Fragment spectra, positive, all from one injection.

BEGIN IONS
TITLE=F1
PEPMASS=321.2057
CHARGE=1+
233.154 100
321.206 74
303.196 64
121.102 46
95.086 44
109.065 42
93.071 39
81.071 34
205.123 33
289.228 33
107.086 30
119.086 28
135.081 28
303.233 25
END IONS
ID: The ion is C19H29O4+. Confidence 0.99. tR 336 s.
Peak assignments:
  81.071 C6H9+
  93.071 C7H9+
  95.086 C7H11+
  107.086 C8H11+
  109.065 C7H9O+
  119.086 C9H11+
  121.102 C9H13+
  135.081 C9H11O+
  205.123 C13H17O2+
  233.154 C15H21O2+ loss of C4H8O2
  303.196 C19H27O3+ loss of H2O
  321.206 C19H29O4+ precursor

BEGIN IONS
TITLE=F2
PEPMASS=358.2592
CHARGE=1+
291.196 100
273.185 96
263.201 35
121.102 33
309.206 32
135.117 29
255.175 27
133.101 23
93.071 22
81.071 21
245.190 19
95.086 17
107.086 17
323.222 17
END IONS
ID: The ion is C19H36NO5+. Confidence 1.00. tR 336 s.
Peak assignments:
  81.071 C6H9+
  93.071 C7H9+
  95.086 C7H11+
  107.086 C8H11+
  121.102 C9H13+
  133.101 C10H13+
  135.117 C10H15+
  245.190 C17H25O+
  255.175 C18H23O+
  263.201 C17H27O2+ loss of C2H9NO3
  273.185 C18H25O2+ loss of CH11NO3
  291.196 C18H27O3+ loss of CH9NO2
  309.206 C18H29O4+ loss of CH7NO
  323.222 C19H31O4+ loss of H2O + NH3

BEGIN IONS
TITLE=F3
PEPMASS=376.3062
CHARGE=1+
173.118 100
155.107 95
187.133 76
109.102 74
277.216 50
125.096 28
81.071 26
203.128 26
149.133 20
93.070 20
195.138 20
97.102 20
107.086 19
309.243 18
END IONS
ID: C20H42NO5+; most likely C20H38O5 as [M+NH4]+. No structure assigned. Confidence 0.94. tR 337 s.
Peak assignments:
  81.071 C6H9+
  93.070 C7H9+
  97.102 C7H13+
  107.086 C8H11+
  109.102 C8H13+
  125.096 C8H13O+
  149.133 C11H17+
  155.107 C9H15O2+
  173.118 C9H17O3+
  187.133 C10H19O3+
  195.138 C12H19O2+
  203.128 C10H19O4+
  277.216 C18H29O2+ loss of C2H13NO3
  309.243 C19H33O3+ loss of CH9NO2

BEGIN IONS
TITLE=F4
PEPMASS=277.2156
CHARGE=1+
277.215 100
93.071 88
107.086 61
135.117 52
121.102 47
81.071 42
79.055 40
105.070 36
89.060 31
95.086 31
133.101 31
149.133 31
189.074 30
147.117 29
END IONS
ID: Unknown. tR 338 s.

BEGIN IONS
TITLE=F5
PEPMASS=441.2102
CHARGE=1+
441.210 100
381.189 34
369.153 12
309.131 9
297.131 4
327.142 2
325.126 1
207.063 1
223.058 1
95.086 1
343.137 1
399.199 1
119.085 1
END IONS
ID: C20H34NaO9+; most likely C20H34O9 as [M+Na]+. No structure assigned. Likely class: Carboxylic acids and derivatives. Confidence 0.98. tR 338 s.
Peak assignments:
  297.131 C13H22NaO6+
  309.131 C14H22NaO6+
  327.142 C14H24NaO7+
  369.153 C16H26NaO8+ loss of C4H8O
  381.189 C18H30NaO7+ loss of C2H4O2
  441.210 C20H34NaO9+ precursor

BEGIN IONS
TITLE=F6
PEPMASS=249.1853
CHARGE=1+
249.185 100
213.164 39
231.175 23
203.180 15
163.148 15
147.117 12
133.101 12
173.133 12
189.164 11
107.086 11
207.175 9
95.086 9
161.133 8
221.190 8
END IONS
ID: The ion is C16H25O2+. Confidence 1.00. tR 339 s.
Peak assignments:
  95.086 C7H11+
  107.086 C8H11+
  133.101 C10H13+
  147.117 C11H15+
  161.133 C12H17+ loss of C4H8O2
  163.148 C12H19+ loss of C4H6O2
  173.133 C13H17+ loss of C3H8O2
  189.164 C14H21+ loss of C2H4O2
  203.180 C15H23+ loss of CH2O2
  207.175 C14H23O+ loss of C2H2O
  213.164 C16H21+ loss of 2 H2O
  221.190 C15H25O+ loss of CO
  231.175 C16H23O+ loss of H2O
  249.185 C16H25O2+ precursor

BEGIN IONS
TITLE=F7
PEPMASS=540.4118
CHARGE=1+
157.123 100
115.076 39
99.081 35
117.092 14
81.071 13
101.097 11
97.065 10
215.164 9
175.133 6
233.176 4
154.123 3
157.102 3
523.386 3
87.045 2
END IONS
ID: C27H58NO9+; most likely C27H54O9 as [M+NH4]+. No structure assigned. Likely class: Organooxygen compounds. Confidence 0.97. tR 342 s.
Peak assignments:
  81.071 C6H9+
  97.065 C6H9O+
  99.081 C6H11O+
  101.097 C6H13O+
  115.076 C6H11O2+
  117.092 C6H13O2+
  157.123 C9H17O2+
  175.133 C9H19O3+
  215.164 C12H23O3+
  233.176 C12H25O4+
Possible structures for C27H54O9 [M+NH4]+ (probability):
  C=CCOCC(C)OCC(C)OCC(C)OCC(C)OCC(C)OCC(C)OCC(C)OCC(C)O (in silico), p=0.20
  something else, p=0.80

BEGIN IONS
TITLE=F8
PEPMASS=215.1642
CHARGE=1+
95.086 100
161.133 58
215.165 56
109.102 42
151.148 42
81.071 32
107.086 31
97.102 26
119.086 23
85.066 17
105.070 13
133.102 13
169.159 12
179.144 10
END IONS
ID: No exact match. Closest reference: 3-Hydroxydecanoic acid, CCCCCCCC(O)CC(=O)O ([M+H]+ 189.1485), shifted by +26.0157 (+C2H2). Likely C12H22O3, observed as [M+H]+. Treat the relationship as a lead only. tR 342 s.
Peak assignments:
  81.071 C6H9+
  85.066 C5H9O+
  95.086 C7H11+
  97.102 C7H13+
  105.070 C8H9+
  107.086 C8H11+
  109.102 C8H13+
  119.086 C9H11+ loss of C3H12O3
  133.102 C10H13+ loss of C2H10O3
  161.133 C12H17+ loss of 3 H2O
  179.144 C12H19O+ loss of 2 H2O
  215.165 C12H23O3+ precursor

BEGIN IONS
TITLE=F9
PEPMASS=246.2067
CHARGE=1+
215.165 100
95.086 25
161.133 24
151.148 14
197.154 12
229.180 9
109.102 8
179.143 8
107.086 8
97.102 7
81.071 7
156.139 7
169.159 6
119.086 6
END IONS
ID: The ion is C13H28NO3+. Confidence 1.00. tR 342 s.
Peak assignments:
  81.071 C6H9+
  95.086 C7H11+
  97.102 C7H13+
  107.086 C8H11+
  109.102 C8H13+
  119.086 C9H11+
  151.148 C11H19+ loss of C2H9NO3
  156.139 C9H18NO+ loss of C4H10O2
  161.133 C12H17+ loss of CH11NO3
  169.159 C11H21O+ loss of C2H7NO2
  179.143 C12H19O+ loss of CH9NO2
  197.154 C12H21O2+ loss of CH7NO
  215.165 C12H23O3+ loss of CH5N

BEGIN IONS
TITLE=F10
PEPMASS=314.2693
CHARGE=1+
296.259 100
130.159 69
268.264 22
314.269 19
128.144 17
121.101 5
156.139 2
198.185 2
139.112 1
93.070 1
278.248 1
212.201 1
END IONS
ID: C18H36NO3+; most likely C18H35NO3 as [M+H]+. No structure assigned. Confidence 0.99. tR 344 s.
Peak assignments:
  121.101 C9H13+
  128.144 C8H18N+
  130.159 C8H20N+
  268.264 C17H34NO+ loss of CH2O2
  296.259 C18H34NO2+ loss of H2O
  314.269 C18H36NO3+ precursor
Possible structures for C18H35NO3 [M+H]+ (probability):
  CCCCN(CCCC)C(=O)CCCCCCCCC(=O)O (in silico), p=0.16
  10-(octylamino)-10-oxodecanoic acid, CCCCCCCCNC(=O)CCCCCCCCC(=O)O, p=0.11
  something else, p=0.73

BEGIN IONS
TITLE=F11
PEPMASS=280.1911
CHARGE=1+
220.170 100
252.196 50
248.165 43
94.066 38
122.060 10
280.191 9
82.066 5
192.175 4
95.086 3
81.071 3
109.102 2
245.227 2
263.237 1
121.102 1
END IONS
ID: C16H26NO3+; most likely C16H25NO3 as [M+H]+. No structure assigned. Confidence 0.98. tR 344 s.
Peak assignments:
  82.066 C5H8N+
  94.066 C6H8N+
  122.060 C7H8NO+
  192.175 C13H22N+ loss of C3H4O3
  220.170 C14H22NO+ loss of C2H4O2
  248.165 C15H22NO2+ loss of CH4O
  252.196 C15H26NO2+ loss of CO
  280.191 C16H26NO3+ precursor

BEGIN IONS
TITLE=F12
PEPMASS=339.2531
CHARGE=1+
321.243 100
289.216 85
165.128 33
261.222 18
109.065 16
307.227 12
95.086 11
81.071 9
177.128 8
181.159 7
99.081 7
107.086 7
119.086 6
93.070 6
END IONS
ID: C20H35O4+; most likely C20H34O4 as [M+H]+. No structure assigned. Confidence 0.99. tR 347 s.
Peak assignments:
  81.071 C6H9+
  93.070 C7H9+
  95.086 C7H11+
  99.081 C6H11O+
  107.086 C8H11+
  109.065 C7H9O+
  119.086 C9H11+
  165.128 C11H17O+
  177.128 C12H17O+
  181.159 C12H21O+
  261.222 C18H29O+ loss of C2H6O3
  289.216 C19H29O2+ loss of CH6O2
  307.227 C19H31O3+ loss of CH4O
  321.243 C20H33O3+ loss of H2O

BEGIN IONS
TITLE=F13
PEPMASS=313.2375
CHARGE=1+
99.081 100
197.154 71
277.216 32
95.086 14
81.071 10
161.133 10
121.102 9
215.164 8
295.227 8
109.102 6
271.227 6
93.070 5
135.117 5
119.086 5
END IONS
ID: The ion is C18H33O4+. Confidence 1.00. tR 348 s.
Peak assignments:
  81.071 C6H9+
  93.070 C7H9+
  95.086 C7H11+
  99.081 C6H11O+
  109.102 C8H13+
  119.086 C9H11+
  121.102 C9H13+
  135.117 C10H15+
  161.133 C12H17+
  197.154 C12H21O2+
  215.164 C12H23O3+ loss of C6H10O
  277.216 C18H29O2+ loss of 2 H2O
  295.227 C18H31O3+ loss of H2O

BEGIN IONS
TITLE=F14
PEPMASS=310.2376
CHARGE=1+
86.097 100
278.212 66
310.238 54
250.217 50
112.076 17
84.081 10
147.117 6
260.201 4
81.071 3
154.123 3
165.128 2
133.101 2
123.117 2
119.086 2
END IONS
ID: The ion is C18H32NO3+. Confidence 1.00. tR 348 s.
Peak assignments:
  84.081 C5H10N+
  86.097 C5H12N+
  112.076 C6H10NO+
  147.117 C11H15+
  250.217 C16H28NO+ loss of C2H4O2
  260.201 C17H26NO+ loss of CH6O2
  278.212 C17H28NO2+ loss of CH4O
  310.238 C18H32NO3+ precursor

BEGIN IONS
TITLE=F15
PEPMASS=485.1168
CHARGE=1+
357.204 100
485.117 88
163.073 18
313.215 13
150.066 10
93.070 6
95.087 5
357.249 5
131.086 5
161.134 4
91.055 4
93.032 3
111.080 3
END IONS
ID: No confident match or formula. tR 352 s.

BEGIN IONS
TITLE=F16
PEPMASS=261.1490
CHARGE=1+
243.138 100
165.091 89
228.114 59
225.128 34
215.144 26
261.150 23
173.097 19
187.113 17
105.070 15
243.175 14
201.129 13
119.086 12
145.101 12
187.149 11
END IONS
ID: The ion is C16H21O3+. Confidence 1.00. tR 353 s.
Peak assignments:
  105.070 C8H9+
  119.086 C9H11+
  165.091 C10H13O2+ loss of C6H8O
  173.097 C12H13O+ loss of C4H8O2
  187.113 C13H15O+ loss of C3H6O2
  187.149 C14H19+ loss of C2H2O3
  201.129 C14H17O+ loss of C2H4O2
  215.144 C15H19O+ loss of CH2O2
  225.128 C16H17O+ loss of 2 H2O
  243.138 C16H19O2+ loss of H2O
  261.150 C16H21O3+ precursor

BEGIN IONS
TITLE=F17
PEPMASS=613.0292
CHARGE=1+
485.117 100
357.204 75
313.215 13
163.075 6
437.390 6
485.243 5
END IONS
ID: Unassigned. tR 356 s.

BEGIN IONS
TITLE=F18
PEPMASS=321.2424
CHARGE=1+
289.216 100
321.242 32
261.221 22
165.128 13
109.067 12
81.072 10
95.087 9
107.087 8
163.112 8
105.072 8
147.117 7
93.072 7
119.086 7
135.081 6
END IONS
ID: The ion is C20H33O3+. Confidence 1.00. tR 357 s.
Peak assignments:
  119.086 C9H11+
  135.081 C9H11O+
  147.117 C11H15+
  163.112 C11H15O+
  165.128 C11H17O+
  261.221 C18H29O+ loss of C2H4O2
  289.216 C19H29O2+ loss of CH4O
  321.242 C20H33O3+ precursor

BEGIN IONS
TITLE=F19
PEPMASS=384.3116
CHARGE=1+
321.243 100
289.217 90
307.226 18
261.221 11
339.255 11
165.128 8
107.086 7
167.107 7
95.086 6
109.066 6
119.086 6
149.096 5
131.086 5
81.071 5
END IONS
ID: C22H42NO4+; most likely C22H38O4 as [M+NH4]+. No structure assigned. Confidence 0.93. tR 358 s.
Peak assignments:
  81.071 C6H9+
  95.086 C7H11+
  107.086 C8H11+
  109.066 C7H9O+
  119.086 C9H11+
  131.086 C10H11+
  149.096 C10H13O+
  165.128 C11H17O+
  167.107 C10H15O2+
  289.217 C19H29O2+ loss of C3H13NO2
  321.243 C20H33O3+ loss of C2H9NO
  339.255 C20H35O4+ loss of C2H7N

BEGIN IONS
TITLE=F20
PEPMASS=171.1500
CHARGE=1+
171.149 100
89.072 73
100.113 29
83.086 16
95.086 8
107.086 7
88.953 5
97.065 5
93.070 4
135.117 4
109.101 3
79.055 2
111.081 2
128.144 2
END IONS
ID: C9H19N2O+; most likely C9H18N2O as [M+H]+. No structure assigned. Confidence 0.95. tR 359 s.
Peak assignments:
  83.086 C6H11+ loss of C3H8N2O
  89.072 C3H9N2O+ loss of C6H10
  93.070 C7H9+ loss of C2H10N2O
  95.086 C7H11+ loss of C2H8N2O
  97.065 C6H9O+ loss of C3H10N2
  100.113 C6H14N+ loss of C3H5NO
  107.086 C8H11+ loss of CH8N2O
  171.149 C9H19N2O+ precursor

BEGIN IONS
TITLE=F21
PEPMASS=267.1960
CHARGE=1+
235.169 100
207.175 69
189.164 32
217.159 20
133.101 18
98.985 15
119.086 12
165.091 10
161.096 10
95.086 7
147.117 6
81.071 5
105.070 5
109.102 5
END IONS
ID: The ion is C16H27O3+. Confidence 1.00. tR 360 s.
Peak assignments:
  81.071 C6H9+
  95.086 C7H11+
  105.070 C8H9+
  109.102 C8H13+
  119.086 C9H11+
  133.101 C10H13+
  147.117 C11H15+
  165.091 C10H13O2+
  189.164 C14H21+ loss of C2H6O3
  207.175 C14H23O+ loss of C2H4O2
  217.159 C15H21O+ loss of CH6O2
  235.169 C15H23O2+ loss of CH4O

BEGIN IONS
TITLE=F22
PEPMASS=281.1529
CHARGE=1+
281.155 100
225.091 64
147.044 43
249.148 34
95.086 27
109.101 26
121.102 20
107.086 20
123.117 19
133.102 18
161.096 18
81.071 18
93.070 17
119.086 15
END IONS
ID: C19H21O2+; most likely C19H20O2 as [M+H]+. No structure assigned. Confidence 0.93. tR 361 s.
Peak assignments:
  81.071 C6H9+
  93.070 C7H9+
  95.086 C7H11+
  107.086 C8H11+
  109.101 C8H13+
  119.086 C9H11+
  121.102 C9H13+
  123.117 C9H15+
  133.102 C10H13+
  147.044 C9H7O2+
  161.096 C11H13O+
  225.091 C15H13O2+ loss of C4H8
  281.155 C19H21O2+ precursor
Possible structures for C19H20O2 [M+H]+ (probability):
  1-(4-tert-butylphenyl)-3-(4-hydroxyphenyl)prop-2-en-1-one, CC(C)(C)c1ccc(C(=O)C=Cc2ccc(O)cc2)cc1, p=0.10
  something else, p=0.90

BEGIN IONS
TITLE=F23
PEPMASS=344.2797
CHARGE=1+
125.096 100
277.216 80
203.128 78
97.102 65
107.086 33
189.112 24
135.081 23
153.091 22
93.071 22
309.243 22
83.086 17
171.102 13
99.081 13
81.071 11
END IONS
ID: The ion is C19H38NO4+. Confidence 0.97. tR 361 s.
Peak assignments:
  81.071 C6H9+
  83.086 C6H11+
  93.071 C7H9+
  97.102 C7H13+
  99.081 C6H11O+
  107.086 C8H11+
  125.096 C8H13O+
  135.081 C9H11O+
  153.091 C9H13O2+
  171.102 C9H15O3+
  189.112 C9H17O4+
  203.128 C10H19O4+
  277.216 C18H29O2+ loss of CH9NO2
  309.243 C19H33O3+ loss of H2O + NH3

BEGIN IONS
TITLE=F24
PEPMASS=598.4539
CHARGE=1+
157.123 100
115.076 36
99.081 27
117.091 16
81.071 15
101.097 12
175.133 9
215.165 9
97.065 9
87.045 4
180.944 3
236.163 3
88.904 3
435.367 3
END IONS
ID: C30H64NO10+; most likely C30H60O10 as [M+NH4]+. No structure assigned. Likely class: Organooxygen compounds. Confidence 0.91. tR 362 s.
Peak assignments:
  81.071 C6H9+
  97.065 C6H9O+
  99.081 C6H11O+
  101.097 C6H13O+
  115.076 C6H11O2+
  117.091 C6H13O2+
  157.123 C9H17O2+
  175.133 C9H19O3+
  215.165 C12H23O3+
Possible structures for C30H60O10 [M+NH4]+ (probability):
  C=CCOCC(C)OCC(C)OCC(C)OCC(C)OCC(C)OCC(C)OCC(C)OCC(C)OCC(C)O (in silico), p=0.16
  C=CCOC(C)COC(C)COC(C)COC(C)COC(C)COC(C)COC(C)COC(C)COC(C)CO (in silico), p=0.04
  1,5,9,13,17,21,25,29,33,37-decaoxacyclotetracontane, C1COCCCOCCCOCCCOCCCOCCCOCCCOCCCOCCCOCCCOC1, p=0.03
  something else, p=0.77

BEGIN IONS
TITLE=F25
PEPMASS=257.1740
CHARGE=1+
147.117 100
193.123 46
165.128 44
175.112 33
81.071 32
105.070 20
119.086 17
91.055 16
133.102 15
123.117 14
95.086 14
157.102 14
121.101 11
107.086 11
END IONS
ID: Level 3: related to FA 12:2;O2, with +C2H4 (+28.0313 Da). Ion C14H25O4+, neutral C14H24O4. The link is tentative. tR 362 s.
Peak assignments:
  81.071 C6H9+
  91.055 C7H7+
  95.086 C7H11+
  105.070 C8H9+
  107.086 C8H11+
  119.086 C9H11+
  121.101 C9H13+
  123.117 C9H15+
  133.102 C10H13+
  147.117 C11H15+
  157.102 C12H13+
  165.128 C11H17O+ loss of C3H8O3
  175.112 C12H15O+ loss of C2H10O3
  193.123 C12H17O2+ loss of C2H8O2

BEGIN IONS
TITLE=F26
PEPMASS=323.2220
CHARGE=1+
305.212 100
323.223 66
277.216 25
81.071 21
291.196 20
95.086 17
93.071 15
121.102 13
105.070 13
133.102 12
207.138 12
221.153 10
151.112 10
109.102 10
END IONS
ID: The ion is C19H31O4+. Confidence 0.99. tR 362 s.
Peak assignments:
  81.071 C6H9+
  93.071 C7H9+
  95.086 C7H11+
  105.070 C8H9+
  109.102 C8H13+
  121.102 C9H13+
  133.102 C10H13+
  151.112 C10H15O+
  207.138 C13H19O2+
  291.196 C18H27O3+ loss of CH4O
  305.212 C19H29O3+ loss of H2O
  323.223 C19H31O4+ precursor

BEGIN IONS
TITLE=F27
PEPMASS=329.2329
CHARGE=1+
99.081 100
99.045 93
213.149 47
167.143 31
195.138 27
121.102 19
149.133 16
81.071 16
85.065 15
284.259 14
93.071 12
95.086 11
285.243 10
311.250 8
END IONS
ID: The ion is C18H33O5+. Another ion of the same compound would help confirm this. Confidence 0.96. tR 362 s.
Peak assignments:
  81.071 C6H9+
  85.065 C5H9O+
  93.071 C7H9+
  95.086 C7H11+
  99.045 C5H7O2+
  99.081 C6H11O+
  121.102 C9H13+
  149.133 C11H17+
  167.143 C11H19O+
  195.138 C12H19O2+
  213.149 C12H21O3+
  285.243 C17H33O3+ loss of CO2

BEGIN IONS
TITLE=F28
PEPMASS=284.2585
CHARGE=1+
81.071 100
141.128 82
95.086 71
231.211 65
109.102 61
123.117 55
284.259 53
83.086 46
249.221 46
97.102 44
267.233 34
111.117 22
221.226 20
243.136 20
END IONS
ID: The ion is C17H34NO2+. Confidence 1.00. tR 362 s.
Peak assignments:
  81.071 C6H9+
  83.086 C6H11+
  95.086 C7H11+
  97.102 C7H13+
  109.102 C8H13+
  111.117 C8H15+
  123.117 C9H15+
  141.128 C9H17O+
  231.211 C17H27+ loss of 2 H2O + NH3
  267.233 C17H31O2+ loss of NH3
  284.259 C17H34NO2+ precursor

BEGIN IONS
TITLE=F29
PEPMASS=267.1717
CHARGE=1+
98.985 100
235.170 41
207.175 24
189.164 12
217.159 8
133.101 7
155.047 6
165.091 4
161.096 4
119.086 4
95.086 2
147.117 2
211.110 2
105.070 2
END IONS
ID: C12H28O4P+; most likely C12H27O4P as [M+H]+. No structure assigned. Confidence 0.91. tR 363 s.
Peak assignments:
  98.985 H4O4P+
  133.101 C10H13+
  155.047 C4H12O4P+
Possible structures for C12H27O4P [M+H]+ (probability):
  Tributyl phosphate, CCCCOP(=O)(OCCCC)OCCCC, p=0.17
  something else, p=0.83

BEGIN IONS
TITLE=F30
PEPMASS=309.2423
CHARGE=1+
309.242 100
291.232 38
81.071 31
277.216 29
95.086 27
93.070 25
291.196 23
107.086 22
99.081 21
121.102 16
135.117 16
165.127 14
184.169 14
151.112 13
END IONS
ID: The ion is C19H33O3+. Confidence 0.99. tR 364 s.
Peak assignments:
  81.071 C6H9+
  93.070 C7H9+
  95.086 C7H11+
  99.081 C6H11O+
  107.086 C8H11+
  121.102 C9H13+
  135.117 C10H15+
  151.112 C10H15O+
  165.127 C11H17O+
  277.216 C18H29O2+ loss of CH4O
  291.232 C19H31O2+ loss of H2O
  309.242 C19H33O3+ precursor

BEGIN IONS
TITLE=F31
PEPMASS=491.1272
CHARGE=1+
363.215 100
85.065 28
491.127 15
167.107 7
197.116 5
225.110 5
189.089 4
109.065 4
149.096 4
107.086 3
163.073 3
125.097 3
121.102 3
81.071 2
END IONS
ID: Unknown. tR 365 s.

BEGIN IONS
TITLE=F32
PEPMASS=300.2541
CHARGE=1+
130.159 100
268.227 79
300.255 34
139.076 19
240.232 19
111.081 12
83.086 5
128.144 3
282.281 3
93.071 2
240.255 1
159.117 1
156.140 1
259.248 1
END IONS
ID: The ion is C17H34NO3+. Confidence 1.00. tR 367 s.
Peak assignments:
  83.086 C6H11+
  111.081 C7H11O+
  130.159 C8H20N+
  139.076 C8H11O2+
  240.232 C15H30NO+ loss of C2H4O2
  268.227 C16H30NO2+ loss of CH4O
  300.255 C17H34NO3+ precursor

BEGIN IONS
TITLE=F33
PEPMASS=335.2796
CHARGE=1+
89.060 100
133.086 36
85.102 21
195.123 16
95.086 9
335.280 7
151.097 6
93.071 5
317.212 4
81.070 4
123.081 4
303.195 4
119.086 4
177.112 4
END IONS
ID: C18H39O5+; most likely C18H38O5 as [M+H]+. No structure assigned. Likely class: Organooxygen compounds. Confidence 0.97. tR 369 s.
Peak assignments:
  81.070 C6H9+
  85.102 C6H13+
  93.071 C7H9+
  95.086 C7H11+
  151.097 C6H15O4+
  195.123 C8H19O5+
  335.280 C18H39O5+ precursor
Possible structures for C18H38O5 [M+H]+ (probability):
  2-[2-[2-(2-decoxyethoxy)ethoxy]ethoxy]ethanol, CCCCCCCCCCOCCOCCOCCOCCO, p=0.30
  2-[2-[2-[2-(3-methylnonoxy)ethoxy]ethoxy]ethoxy]ethanol, CCCCCCC(C)CCOCCOCCOCCOCCO, p=0.07
  2-[2-[2-[2-(8-methylnonoxy)ethoxy]ethoxy]ethoxy]ethanol, CC(C)CCCCCCCOCCOCCOCCOCCO, p=0.06
  2-[2-[2-[2-(7-methylnonoxy)ethoxy]ethoxy]ethoxy]ethanol, CCC(C)CCCCCCOCCOCCOCCOCCO, p=0.03
  something else, p=0.54

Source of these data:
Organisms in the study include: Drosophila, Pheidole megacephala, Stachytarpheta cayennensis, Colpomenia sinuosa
Mass spectrometer: Q Exactive
Preparation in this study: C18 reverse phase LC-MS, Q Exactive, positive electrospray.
Latitude and longitude as deposited: 21.64 N, 158.07 W
Material: seawater dissolved organic matter
Extract: methanol (100%)
Method: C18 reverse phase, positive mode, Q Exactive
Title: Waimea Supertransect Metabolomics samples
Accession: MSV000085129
